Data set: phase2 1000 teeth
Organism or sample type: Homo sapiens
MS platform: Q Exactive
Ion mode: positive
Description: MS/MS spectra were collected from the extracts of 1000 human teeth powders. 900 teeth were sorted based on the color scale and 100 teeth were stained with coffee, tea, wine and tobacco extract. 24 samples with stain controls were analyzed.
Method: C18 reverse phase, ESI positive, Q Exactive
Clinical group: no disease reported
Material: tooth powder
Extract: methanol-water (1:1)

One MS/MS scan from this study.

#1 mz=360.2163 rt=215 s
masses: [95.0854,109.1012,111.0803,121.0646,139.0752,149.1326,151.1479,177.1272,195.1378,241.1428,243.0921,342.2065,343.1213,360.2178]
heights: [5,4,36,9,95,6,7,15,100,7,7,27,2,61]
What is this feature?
Ion formula C21H30NO4+; adduct and structure open. Estimated probability 0.99.
Peaks: m/z 360.2178 C21H30NO4+ precursor; m/z 342.2065 C21H28NO3+ (H2O lost); m/z 241.1428 C13H21O4+; m/z 195.1378 C12H19O2+; m/z 177.1272 C12H17O+; m/z 151.1479 C11H19+; m/z 149.1326 C11H17+; m/z 139.0752 C8H11O2+; m/z 121.0646 C8H9O+; m/z 111.0803 C7H11O+; m/z 95.0854 C7H11+
